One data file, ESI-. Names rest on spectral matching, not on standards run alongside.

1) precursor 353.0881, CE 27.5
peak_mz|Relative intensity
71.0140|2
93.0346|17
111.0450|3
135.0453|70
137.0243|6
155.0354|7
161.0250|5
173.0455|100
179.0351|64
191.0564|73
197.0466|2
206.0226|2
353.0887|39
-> Neutral formula C16H18O9 ([M-H]-); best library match Cryptochlorogenic acid, SMILES O=C(C=Cc1ccc(O)c(O)c1)OC1C(O)CC(O)(C(=O)O)CC1O. Compound class: Organooxygen compounds. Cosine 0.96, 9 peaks.
Fragment ions: m/z 71.0140 C3H3O2-; m/z 93.0346 C6H5O-; m/z 111.0450 C6H7O2-; m/z 135.0453 C8H7O2- (piece *C=Cc1ccc(O)c(O)c1); m/z 137.0243 C7H5O3-; m/z 155.0354 C7H7O4-; m/z 161.0250 C9H5O3- (piece *C(=O)C=Cc1ccc(O)c(O)c1); m/z 173.0455 C7H9O5- (piece *C1C(O)CC(O)(C(=O)O)CC1O); m/z 179.0351 C9H7O4- caffeate; m/z 191.0564 C7H11O6- quinate; m/z 353.0887 C16H17O9- (precursor)

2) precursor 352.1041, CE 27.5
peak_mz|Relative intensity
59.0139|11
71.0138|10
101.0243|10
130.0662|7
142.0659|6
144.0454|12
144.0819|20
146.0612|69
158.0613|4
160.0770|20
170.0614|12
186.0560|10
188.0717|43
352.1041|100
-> C16H18NO8-; most likely C16H19NO8 as [M-H]-. No structure assigned.
Fragment ions: m/z 59.0139 C2H3O2-; m/z 71.0138 C3H3O2-; m/z 101.0243 C4H5O3-; m/z 130.0662 C9H8N-; m/z 142.0659 C10H8N-; m/z 144.0454 C9H6NO-; m/z 144.0819 C10H10N-; m/z 146.0612 C9H8NO-; m/z 158.0613 C10H8NO-; m/z 160.0770 C10H10NO-; m/z 170.0614 C11H8NO-; m/z 186.0560 C11H8NO2-; m/z 188.0717 C11H10NO2-; m/z 352.1041 C16H18NO8- (precursor)

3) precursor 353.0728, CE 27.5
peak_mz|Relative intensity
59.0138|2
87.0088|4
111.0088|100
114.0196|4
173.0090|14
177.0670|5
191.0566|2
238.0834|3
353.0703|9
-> C12H17O12-; most likely C12H18O12 as [M-H]-. No structure assigned.
Fragment ions: m/z 87.0088 C3H3O3-; m/z 111.0088 C5H3O3-; m/z 173.0090 C6H5O6-; m/z 353.0703 C12H17O12- (precursor)

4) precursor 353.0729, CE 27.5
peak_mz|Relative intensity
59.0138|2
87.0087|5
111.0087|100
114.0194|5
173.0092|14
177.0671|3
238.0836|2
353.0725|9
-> C12H17O12-; most likely C12H18O12 as [M-H]-. No structure assigned.
Fragment ions: m/z 87.0087 C3H3O3-; m/z 111.0087 C5H3O3-; m/z 173.0092 C6H5O6-; m/z 353.0725 C12H17O12- (precursor)

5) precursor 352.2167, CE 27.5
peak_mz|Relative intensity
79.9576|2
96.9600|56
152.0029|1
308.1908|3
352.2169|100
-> C16H34NO5S-; most likely C16H35NO5S as [M-H]-. No structure assigned. Class: Organic sulfuric acids and derivatives.
Possible structures for C16H35NO5S [M-H]- (probability): CCCCCCCCCCCCN(CCO)CCOS(=O)(=O)O (in silico) 20%; other 80%
Fragment ions: m/z 96.9600 HO4S-; m/z 308.1908 C14H30NO4S- (C2H4O lost); m/z 352.2169 C16H34NO5S- (precursor)

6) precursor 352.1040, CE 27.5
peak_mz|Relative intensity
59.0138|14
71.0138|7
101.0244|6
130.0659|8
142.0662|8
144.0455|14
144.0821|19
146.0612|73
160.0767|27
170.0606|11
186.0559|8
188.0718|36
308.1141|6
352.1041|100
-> C16H18NO8-; most likely C16H19NO8 as [M-H]-. No structure assigned.
Fragment ions: m/z 59.0138 C2H3O2-; m/z 71.0138 C3H3O2-; m/z 101.0244 C4H5O3-; m/z 130.0659 C9H8N-; m/z 142.0662 C10H8N-; m/z 144.0455 C9H6NO-; m/z 144.0821 C10H10N-; m/z 146.0612 C9H8NO-; m/z 160.0767 C10H10NO-; m/z 170.0606 C11H8NO-; m/z 186.0559 C11H8NO2-; m/z 188.0718 C11H10NO2-; m/z 308.1141 C15H18NO6- (CO2 lost); m/z 352.1041 C16H18NO8- (precursor)

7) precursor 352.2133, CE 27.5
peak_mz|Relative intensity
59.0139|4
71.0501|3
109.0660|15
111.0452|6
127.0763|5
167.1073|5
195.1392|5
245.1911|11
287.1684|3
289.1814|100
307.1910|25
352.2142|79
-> Formula only (level 4): C19H31NO5, [M-H]-.
Fragment ions: m/z 109.0660 C7H9O-; m/z 111.0452 C6H7O2-; m/z 127.0763 C7H11O2-; m/z 167.1073 C10H15O2-; m/z 195.1392 C12H19O2-; m/z 245.1911 C17H25O-; m/z 289.1814 C18H25O3- (CH5NO2 lost); m/z 307.1910 C18H27O4- (CH3NO lost); m/z 352.2142 C19H30NO5- (precursor)

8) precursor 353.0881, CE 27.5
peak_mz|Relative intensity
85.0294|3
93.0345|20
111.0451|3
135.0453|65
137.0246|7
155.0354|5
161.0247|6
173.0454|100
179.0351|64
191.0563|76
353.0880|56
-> [M-H]-, C16H18O9, O=C(C=Cc1ccc(O)c(O)c1)OC1C(O)CC(O)(C(=O)O)CC1O, Cryptochlorogenic acid [level 2]. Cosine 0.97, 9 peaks.
Fragment ions: m/z 93.0345 C6H5O-; m/z 111.0451 C6H7O2-; m/z 135.0453 C8H7O2- (piece *C=Cc1ccc(O)c(O)c1); m/z 137.0246 C7H5O3-; m/z 155.0354 C7H7O4-; m/z 161.0247 C9H5O3- (piece *C(=O)C=Cc1ccc(O)c(O)c1); m/z 173.0454 C7H9O5- (piece *C1C(O)CC(O)(C(=O)O)CC1O); m/z 179.0351 C9H7O4- caffeate; m/z 191.0563 C7H11O6- quinate; m/z 353.0880 C16H17O9- (precursor)

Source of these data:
Species named by the depositors: Coptis chinensis
MS platform: Q Exactive
Dataset: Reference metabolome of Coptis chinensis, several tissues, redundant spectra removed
